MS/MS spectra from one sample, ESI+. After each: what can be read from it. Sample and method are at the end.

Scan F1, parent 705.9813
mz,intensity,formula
602.021,227,C17H22FKNO17S+ loss of C2O3S
603.030,64,C19H20FO19S+ loss of H2KNOS
622.030,48,C19H21KNO20+ loss of HFS2
644.007,999,C19H22FKO19S+•
645.013,127,
705.981,440,C19H22FKNO20S2+ precursor
Annotation: Level 4: C19H22FNO20S2 | [M+K]+. Observed at 2.2 min.

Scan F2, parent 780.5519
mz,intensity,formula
125.002,34,
184.074,999,C5H15NO4P+
185.077,104,
460.187,43,
461.200,59,
599.502,37,
777.519,37,
780.556,117,C44H79NO8P+ precursor
Annotation: Lipid: PC 36:5 (C44H78NO8P, [M+H]+). Observed at 9.0 min.

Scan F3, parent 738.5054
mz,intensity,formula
164.009,74,C2H8NNaO4P+
184.073,50,
304.263,999,C20H34NO+
305.266,239,
306.279,563,C20H36NO+
307.283,85,
597.486,36,
599.504,70,
600.504,47,
738.504,43,C39H74NNaO8P+ precursor
Annotation: Lipid PE 34:2 (C39H74NO8P, [M+Na]+); chains and positions are not fixed. This ion alone may not settle the call. Observed at 9.0 min.

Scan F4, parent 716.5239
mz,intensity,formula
95.086,52,C7H11+
97.101,44,C7H13+
184.074,48,
263.234,65,
306.284,42,
313.272,40,
337.276,60,
575.505,999,C37H67O4+ loss of C2H8NO4P
576.507,408,
577.502,100,
Annotation: phosphatidylethanolamine; PE 34:2; C39H74NO8P; [M+H]+. Observed at 9.0 min.

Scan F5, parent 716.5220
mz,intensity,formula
95.085,45,C7H11+
239.239,32,
263.234,51,
307.281,30,
337.276,34,
575.504,999,C37H67O4+ loss of C2H8NO4P
576.506,403,
577.511,102,
599.505,32,
621.485,46,C34H70O7P+ loss of C5H5NO
Annotation: PE 34:2, C39H74NO8P, [M+H]+; phosphatidylethanolamine by its class-specific fragments. Observed at 9.0 min.

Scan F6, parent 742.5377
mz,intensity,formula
109.100,86,
164.008,64,
265.255,84,
304.264,95,C20H34NO+
306.281,93,
599.506,86,C39H67O4+ loss of C2H10NO4P
601.520,999,C39H69O4+ loss of C2H8NO4P
602.521,513,
603.527,127,
739.516,86,
Annotation: Level 3: PE 36:3 | C41H76NO8P | [M+H]+. Sum composition; the individual chains are not resolved. Observed at 9.3 min.

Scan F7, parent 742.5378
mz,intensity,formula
109.103,67,
164.008,74,
184.074,79,C5H15NO4P+
304.265,98,
305.268,107,C17H37O4+
306.281,129,C20H36NO+
598.495,75,C35H69NO4P+ loss of C6H8O4
601.518,999,C39H69O4+ loss of C2H8NO4P
602.524,487,
603.521,118,
Annotation: Composition C41H77NO8P+; not identified further. Likely class: Glycerophospholipids. Observed at 9.3 min.

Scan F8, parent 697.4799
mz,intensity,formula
135.113,78,
137.130,70,
184.073,253,C9H12O4+•
245.227,79,C18H29+
263.237,131,C18H31O+
311.290,129,
337.273,107,C21H37O3+
597.490,145,C39H65O4+ loss of H5O4P
599.502,999,C39H67O4+ loss of H3PO4
600.505,341,
Annotation: C39H70O8P+; most likely C39H69O8P as [M+H]+. No structure assigned. Likely class: Glycerophospholipids. Observed at 9.4 min.

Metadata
MS platform: maXis
Run details: blank injection
Method: C18 RP-UPLC, Bruker maXis Impact QTOF
Extract: ethanol
Material: food
Project: ONR - Human Diet - QTOF
